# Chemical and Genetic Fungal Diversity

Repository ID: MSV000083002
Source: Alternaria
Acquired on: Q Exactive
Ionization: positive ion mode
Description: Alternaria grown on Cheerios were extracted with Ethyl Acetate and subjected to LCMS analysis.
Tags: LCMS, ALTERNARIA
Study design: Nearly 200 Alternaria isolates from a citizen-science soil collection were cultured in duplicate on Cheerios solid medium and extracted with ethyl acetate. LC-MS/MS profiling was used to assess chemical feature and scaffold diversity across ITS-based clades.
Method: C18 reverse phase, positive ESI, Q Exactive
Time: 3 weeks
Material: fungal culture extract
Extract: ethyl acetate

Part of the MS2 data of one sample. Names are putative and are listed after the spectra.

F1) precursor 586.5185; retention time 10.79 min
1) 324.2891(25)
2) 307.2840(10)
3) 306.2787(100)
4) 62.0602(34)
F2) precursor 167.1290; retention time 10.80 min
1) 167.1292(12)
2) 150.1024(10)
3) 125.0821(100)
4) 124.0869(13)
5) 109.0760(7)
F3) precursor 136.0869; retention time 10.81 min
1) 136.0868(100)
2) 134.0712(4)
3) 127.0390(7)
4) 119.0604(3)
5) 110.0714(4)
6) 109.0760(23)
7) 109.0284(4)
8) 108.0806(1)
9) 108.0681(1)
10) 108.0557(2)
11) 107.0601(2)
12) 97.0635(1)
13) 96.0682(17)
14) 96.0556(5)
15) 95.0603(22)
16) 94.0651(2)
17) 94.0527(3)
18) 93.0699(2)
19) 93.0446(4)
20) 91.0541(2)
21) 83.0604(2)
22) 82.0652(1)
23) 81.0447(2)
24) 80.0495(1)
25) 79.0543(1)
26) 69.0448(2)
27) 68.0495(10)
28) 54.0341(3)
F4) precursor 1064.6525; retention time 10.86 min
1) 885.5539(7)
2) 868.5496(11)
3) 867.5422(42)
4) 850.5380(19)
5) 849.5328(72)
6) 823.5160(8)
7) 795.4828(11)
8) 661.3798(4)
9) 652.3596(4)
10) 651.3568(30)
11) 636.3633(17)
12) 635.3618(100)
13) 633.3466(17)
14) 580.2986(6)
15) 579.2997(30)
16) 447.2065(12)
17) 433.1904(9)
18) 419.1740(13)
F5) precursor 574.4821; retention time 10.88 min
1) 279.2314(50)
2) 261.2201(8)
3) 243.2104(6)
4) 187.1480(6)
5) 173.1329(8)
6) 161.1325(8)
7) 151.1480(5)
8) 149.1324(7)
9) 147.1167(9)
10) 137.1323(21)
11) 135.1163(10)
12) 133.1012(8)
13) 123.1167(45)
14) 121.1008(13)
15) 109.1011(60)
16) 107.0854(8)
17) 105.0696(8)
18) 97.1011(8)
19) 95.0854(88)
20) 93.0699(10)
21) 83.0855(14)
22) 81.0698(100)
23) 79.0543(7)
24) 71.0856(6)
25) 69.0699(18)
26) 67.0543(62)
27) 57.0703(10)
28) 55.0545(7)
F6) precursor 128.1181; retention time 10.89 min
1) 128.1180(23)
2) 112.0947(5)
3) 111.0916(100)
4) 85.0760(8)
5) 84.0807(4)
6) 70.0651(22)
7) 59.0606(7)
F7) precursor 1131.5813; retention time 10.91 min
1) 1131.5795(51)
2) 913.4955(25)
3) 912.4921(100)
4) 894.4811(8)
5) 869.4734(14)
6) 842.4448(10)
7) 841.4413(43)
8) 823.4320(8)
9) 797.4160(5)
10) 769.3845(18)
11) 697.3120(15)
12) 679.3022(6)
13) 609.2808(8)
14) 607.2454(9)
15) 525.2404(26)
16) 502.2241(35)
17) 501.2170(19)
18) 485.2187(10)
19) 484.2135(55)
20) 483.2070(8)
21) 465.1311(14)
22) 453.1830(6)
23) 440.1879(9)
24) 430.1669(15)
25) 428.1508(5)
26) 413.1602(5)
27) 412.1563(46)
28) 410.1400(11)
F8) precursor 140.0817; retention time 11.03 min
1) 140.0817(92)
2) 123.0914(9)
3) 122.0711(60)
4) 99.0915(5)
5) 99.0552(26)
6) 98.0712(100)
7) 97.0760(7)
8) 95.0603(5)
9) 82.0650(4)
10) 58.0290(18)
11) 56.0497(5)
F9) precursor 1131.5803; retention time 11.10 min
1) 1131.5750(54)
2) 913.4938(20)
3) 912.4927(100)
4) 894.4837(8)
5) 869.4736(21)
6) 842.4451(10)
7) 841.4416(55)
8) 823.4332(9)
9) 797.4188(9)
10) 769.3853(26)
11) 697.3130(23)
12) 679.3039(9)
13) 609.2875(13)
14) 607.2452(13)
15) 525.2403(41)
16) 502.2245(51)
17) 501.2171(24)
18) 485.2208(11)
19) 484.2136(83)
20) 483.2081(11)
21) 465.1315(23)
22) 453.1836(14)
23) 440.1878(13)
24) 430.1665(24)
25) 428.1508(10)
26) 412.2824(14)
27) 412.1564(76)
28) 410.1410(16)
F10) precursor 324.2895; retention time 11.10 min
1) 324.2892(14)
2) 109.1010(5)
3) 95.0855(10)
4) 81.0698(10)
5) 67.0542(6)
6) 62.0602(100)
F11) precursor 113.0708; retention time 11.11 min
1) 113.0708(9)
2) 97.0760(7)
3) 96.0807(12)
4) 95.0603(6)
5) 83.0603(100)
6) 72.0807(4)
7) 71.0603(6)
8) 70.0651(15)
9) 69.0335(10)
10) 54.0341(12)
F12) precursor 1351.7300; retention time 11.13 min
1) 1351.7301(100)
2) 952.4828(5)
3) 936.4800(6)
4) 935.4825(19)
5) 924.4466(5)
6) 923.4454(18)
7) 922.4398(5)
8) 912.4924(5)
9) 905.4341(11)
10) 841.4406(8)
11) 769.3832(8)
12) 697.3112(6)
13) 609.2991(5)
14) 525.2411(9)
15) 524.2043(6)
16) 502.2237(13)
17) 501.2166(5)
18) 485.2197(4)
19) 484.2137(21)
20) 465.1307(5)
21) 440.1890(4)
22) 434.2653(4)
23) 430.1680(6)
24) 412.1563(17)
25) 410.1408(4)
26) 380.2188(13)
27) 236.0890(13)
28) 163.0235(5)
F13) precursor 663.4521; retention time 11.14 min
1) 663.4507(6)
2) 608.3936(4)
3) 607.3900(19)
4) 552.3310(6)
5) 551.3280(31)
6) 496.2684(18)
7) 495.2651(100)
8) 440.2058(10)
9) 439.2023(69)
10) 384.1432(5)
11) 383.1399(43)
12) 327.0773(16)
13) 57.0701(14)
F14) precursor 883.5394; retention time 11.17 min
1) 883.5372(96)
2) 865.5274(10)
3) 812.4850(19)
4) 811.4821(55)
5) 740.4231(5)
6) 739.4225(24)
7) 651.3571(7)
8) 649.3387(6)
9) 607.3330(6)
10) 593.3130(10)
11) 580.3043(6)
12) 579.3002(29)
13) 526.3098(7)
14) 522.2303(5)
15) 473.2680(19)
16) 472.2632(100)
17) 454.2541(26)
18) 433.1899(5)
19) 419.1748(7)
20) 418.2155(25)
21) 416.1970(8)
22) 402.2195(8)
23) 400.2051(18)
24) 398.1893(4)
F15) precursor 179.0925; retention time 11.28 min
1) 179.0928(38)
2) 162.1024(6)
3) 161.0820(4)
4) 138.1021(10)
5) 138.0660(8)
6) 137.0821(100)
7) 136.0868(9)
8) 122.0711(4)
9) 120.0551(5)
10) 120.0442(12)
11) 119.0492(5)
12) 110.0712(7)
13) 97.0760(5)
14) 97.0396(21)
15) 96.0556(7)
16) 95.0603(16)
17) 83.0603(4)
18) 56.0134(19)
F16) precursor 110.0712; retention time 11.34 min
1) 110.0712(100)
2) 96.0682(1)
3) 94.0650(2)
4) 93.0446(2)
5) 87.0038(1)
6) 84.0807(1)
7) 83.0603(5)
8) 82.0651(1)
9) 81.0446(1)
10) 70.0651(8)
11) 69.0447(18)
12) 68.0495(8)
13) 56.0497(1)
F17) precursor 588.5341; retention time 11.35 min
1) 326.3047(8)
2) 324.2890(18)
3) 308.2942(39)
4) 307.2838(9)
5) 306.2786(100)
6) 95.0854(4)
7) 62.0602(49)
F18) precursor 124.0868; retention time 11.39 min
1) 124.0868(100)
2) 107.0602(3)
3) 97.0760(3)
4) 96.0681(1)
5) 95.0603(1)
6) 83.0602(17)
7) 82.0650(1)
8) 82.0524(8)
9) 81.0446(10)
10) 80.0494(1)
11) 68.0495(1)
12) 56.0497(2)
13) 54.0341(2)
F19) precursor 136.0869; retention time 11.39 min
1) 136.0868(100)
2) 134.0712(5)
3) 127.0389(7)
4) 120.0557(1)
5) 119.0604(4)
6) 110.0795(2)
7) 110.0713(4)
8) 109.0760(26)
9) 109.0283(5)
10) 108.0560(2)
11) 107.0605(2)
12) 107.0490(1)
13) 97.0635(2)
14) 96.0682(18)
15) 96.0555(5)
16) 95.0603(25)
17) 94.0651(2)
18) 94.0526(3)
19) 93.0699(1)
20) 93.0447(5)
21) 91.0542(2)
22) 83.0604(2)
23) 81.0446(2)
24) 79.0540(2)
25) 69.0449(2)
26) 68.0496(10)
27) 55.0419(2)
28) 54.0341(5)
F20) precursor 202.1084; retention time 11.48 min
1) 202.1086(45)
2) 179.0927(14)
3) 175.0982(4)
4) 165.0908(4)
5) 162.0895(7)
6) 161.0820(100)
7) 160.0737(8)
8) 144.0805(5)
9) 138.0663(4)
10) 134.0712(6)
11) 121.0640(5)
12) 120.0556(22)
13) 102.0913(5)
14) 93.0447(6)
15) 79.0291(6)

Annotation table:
F1 (586.5185): Ion C38H68NO3+, likely [M+H]+ of C38H67NO3; structure open. Likely class: Fatty Acyls.
Peak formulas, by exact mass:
- 62.0602 C2H8NO+
- 306.2787 C20H36NO+
- 324.2891 C20H38NO2+
Ranked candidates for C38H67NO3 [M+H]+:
- 0.17 CCCCCC=CCC=CCCCCCCCC(=O)NCCOC(=O)CCCCCCCC=CCC=CCCCCC (in silico)
- 0.14 CCCCCC=CCC=CCCCCCCCC(=O)N(CCO)C(=O)CCCCCCCC=CCC=CCCCCC
- 0.69 not listed
F2 (167.1290): Ion C8H15N4+, likely [M+H]+ of C8H14N4; structure open.
Peak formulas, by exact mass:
- 109.0760 C6H9N2+ (loss of C2H6N2)
- 124.0869 C6H10N3+ (loss of C2H5N)
- 125.0821 C5H9N4+ (loss of C3H6)
- 150.1024 C8H12N3+ (loss of NH3)
- 167.1292 precursor
F3 (136.0869): The ion is C7H10N3+.
Peak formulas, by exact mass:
- 54.0341 C3H4N+ (loss of C4H6N2)
- 68.0495 C4H6N+ (loss of C3H4N2)
- 69.0448 C3H5N2+ (loss of C4H5N)
- 79.0543 C6H7+ (loss of CH3N3)
- 80.0495 C5H6N+ (loss of C2H4N2)
- 81.0447 C4H5N2+ (loss of C3H5N)
- 82.0652 C5H8N+ (loss of C2H2N2)
- 83.0604 C4H7N2+ (loss of C3H3N)
- 93.0446 C5H5N2+ (loss of C2H5N)
- 94.0527 C5H6N2+•
- 94.0651 C6H8N+ (loss of CH2N2)
- 95.0603 C5H7N2+ (loss of C2H3N)
- 96.0556 C4H6N3+ (loss of C3H4)
- 107.0601 C6H7N2+ (loss of CH3N)
- 108.0557 C5H6N3+ (loss of C2H4)
- 109.0760 C6H9N2+ (loss of HCN)
- 110.0714 C5H8N3+ (loss of C2H2)
- 119.0604 C7H7N2+ (loss of NH3)
- 136.0868 precursor
F4 (1064.6525): No annotation.
F5 (574.4821): The ion is C36H64NO4+.
Peak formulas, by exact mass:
- 55.0545 C4H7+
- 57.0703 C4H9+
- 67.0543 C5H7+
- 69.0699 C5H9+
- 71.0856 C5H11+
- 79.0543 C6H7+
- 81.0698 C6H9+
- 83.0855 C6H11+
- 93.0699 C7H9+
- 95.0854 C7H11+
- 97.1011 C7H13+
- 105.0696 C8H9+
- 107.0854 C8H11+
- 109.1011 C8H13+
- 123.1167 C9H15+
- 133.1012 C10H13+
- 135.1163 C10H15+
- 137.1323 C10H17+
- 147.1167 C11H15+
- 149.1324 C11H17+
- 151.1480 C11H19+
- 161.1325 C12H17+
- 173.1329 C13H17+
- 187.1480 C14H19+
- 243.2104 C18H27+
- 261.2201 C18H29O+
- 279.2314 C18H31O2+
F6 (128.1181): The ion is C6H14N3+.
Peak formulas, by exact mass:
- 59.0606 C2H7N2+ (loss of C4H7N)
- 70.0651 C4H8N+ (loss of C2H6N2)
- 84.0807 C5H10N+ (loss of CH4N2)
- 85.0760 C4H9N2+ (loss of C2H5N)
- 111.0916 C6H11N2+ (loss of NH3)
- 128.1180 precursor
Ranked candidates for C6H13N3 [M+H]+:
- 0.10 2-(2-methyl-4,5-dihydroimidazol-1-yl)ethanamine, CC1=NCCN1CCN
- 0.90 not listed
F7 (1131.5813): No confident match or formula.
F8 (140.0817): Ion C6H10N3O+, likely [M+H]+ of C6H9N3O; structure open.
Peak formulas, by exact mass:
- 56.0497 C3H6N+ (loss of C3H4N2O)
- 58.0290 C2H4NO+ (loss of C4H6N2)
- 82.0650 C5H8N+ (loss of CH2N2O)
- 95.0603 C5H7N2+ (loss of CH3NO)
- 97.0760 C5H9N2+ (loss of HNCO)
- 98.0712 C4H8N3+ (loss of C2H2O)
- 99.0552 C4H7N2O+ (loss of C2H3N)
- 122.0711 C6H8N3+ (loss of H2O)
- 140.0817 precursor
F9 (1131.5803): No confident match or formula.
F10 (324.2895): Lipid NAE 18:2 (C20H37NO2, [M+H]+); chains and positions are not fixed.
Peak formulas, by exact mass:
- 62.0602 C2H8NO+
- 67.0542 C5H7+
- 81.0698 C6H9+
- 95.0855 C7H11+
- 109.1010 C8H13+
- 324.2892 precursor
F11 (113.0708): The ion is C5H9N2O+.
Peak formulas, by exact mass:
- 54.0341 C3H4N+ (loss of C2H5NO)
- 69.0335 C4H5O+ (loss of CH4N2)
- 70.0651 C4H8N+ (loss of HNCO)
- 71.0603 C3H7N2+ (loss of C2H2O)
- 83.0603 C4H7N2+ (loss of CH2O)
- 95.0603 C5H7N2+ (loss of H2O)
- 113.0708 precursor
F12 (1351.7300): Unassigned.
F13 (663.4521): C42H63O4P, seen as [M+H]+. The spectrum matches Tris(2,4-di-tert-butylphenyl)phosphate, CC(C)(C)c1ccc(OP(=O)(Oc2ccc(C(C)(C)C)cc2C(C)(C)C)Oc2ccc(C(C)(C)C)cc2C(C)(C)C)c(C(C)(C)C)c1 (MSI level 2). Isomers are not excluded.
Peak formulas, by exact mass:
- 327.0773 C18H16O4P+
- 383.1399 C22H24O4P+
- 439.2023 C26H32O4P+
- 495.2651 C30H40O4P+
- 551.3280 C34H48O4P+
- 607.3900 C38H56O4P+ (loss of C4H8)
- 663.4507 precursor
F14 (883.5394): Unknown.
F15 (179.0925): The ion is C8H11N4O+.
Peak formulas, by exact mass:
- 56.0134 C2H2NO+
- 83.0603 C4H7N2+ (loss of C4H4N2O)
- 95.0603 C5H7N2+ (loss of C3H4N2O)
- 96.0556 C4H6N3+ (loss of C4H5NO)
- 97.0396 C4H5N2O+ (loss of C4H6N2)
- 97.0760 C5H9N2+ (loss of C3H2N2O)
- 110.0712 C5H8N3+ (loss of C3H3NO)
- 120.0442 C7H6NO+ (loss of CH5N3)
- 120.0551 C6H6N3+ (loss of C2H5NO)
- 122.0711 C6H8N3+ (loss of C2H3NO)
- 136.0868 C7H10N3+ (loss of HNCO)
- 137.0821 C6H9N4+ (loss of C2H2O)
- 138.0660 C6H8N3O+ (loss of C2H3N)
- 161.0820 C8H9N4+ (loss of H2O)
- 179.0928 precursor
F16 (110.0712): The ion is C5H8N3+.
Peak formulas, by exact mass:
- 56.0497 C3H6N+ (loss of C2H2N2)
- 68.0495 C4H6N+ (loss of CH2N2)
- 69.0447 C3H5N2+ (loss of C2H3N)
- 70.0651 C4H8N+ (loss of CN2)
- 81.0446 C4H5N2+ (loss of CH3N)
- 83.0603 C4H7N2+ (loss of HCN)
- 93.0446 C5H5N2+ (loss of NH3)
- 110.0712 precursor
F17 (588.5341): Ion C38H70NO3+, likely [M+H]+ of C38H69NO3; structure open. Likely class: Fatty Acyls.
Peak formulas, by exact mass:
- 62.0602 C2H8NO+
- 95.0854 C7H11+
- 306.2786 C20H36NO+
- 308.2942 C20H38NO+
- 324.2890 C20H38NO2+
- 326.3047 C20H40NO2+
Ranked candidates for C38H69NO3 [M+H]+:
- 0.19 CCCCCC=CCC=CCCCCCCCC(=O)NCCOC(=O)CCCCCCCC=CCCCCCCCC (in silico)
- 0.81 not listed
F18 (124.0868): The ion is C6H10N3+.
Peak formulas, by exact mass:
- 54.0341 C3H4N+ (loss of C3H6N2)
- 56.0497 C3H6N+ (loss of C3H4N2)
- 68.0495 C4H6N+ (loss of C2H4N2)
- 80.0494 C5H6N+ (loss of CH4N2)
- 81.0446 C4H5N2+ (loss of C2H5N)
- 82.0650 C5H8N+ (loss of CH2N2)
- 83.0602 C4H7N2+ (loss of C2H3N)
- 95.0603 C5H7N2+ (loss of CH3N)
- 97.0760 C5H9N2+ (loss of HCN)
- 107.0602 C6H7N2+ (loss of NH3)
- 124.0868 precursor
F19 (136.0869): The ion is C7H10N3+.
Peak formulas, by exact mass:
- 54.0341 C3H4N+ (loss of C4H6N2)
- 68.0496 C4H6N+ (loss of C3H4N2)
- 69.0449 C3H5N2+ (loss of C4H5N)
- 79.0540 C6H7+ (loss of CH3N3)
- 81.0446 C4H5N2+ (loss of C3H5N)
- 83.0604 C4H7N2+ (loss of C3H3N)
- 93.0447 C5H5N2+ (loss of C2H5N)
- 94.0526 C5H6N2+•
- 94.0651 C6H8N+ (loss of CH2N2)
- 95.0603 C5H7N2+ (loss of C2H3N)
- 96.0555 C4H6N3+ (loss of C3H4)
- 107.0605 C6H7N2+ (loss of CH3N)
- 108.0560 C5H6N3+ (loss of C2H4)
- 109.0760 C6H9N2+ (loss of HCN)
- 110.0713 C5H8N3+ (loss of C2H2)
- 119.0604 C7H7N2+ (loss of NH3)
- 120.0557 C6H6N3+ (loss of CH4)
- 136.0868 precursor
F20 (202.1084): The ion is C10H12N5+.
Peak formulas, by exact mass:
- 79.0291 C4H3N2+
- 93.0447 C5H5N2+
- 120.0556 C6H6N3+ (loss of C4H6N2)
- 134.0712 C7H8N3+ (loss of C3H4N2)
- 161.0820 C8H9N4+ (loss of C2H3N)
- 175.0982 C9H11N4+ (loss of HCN)
- 202.1086 precursor
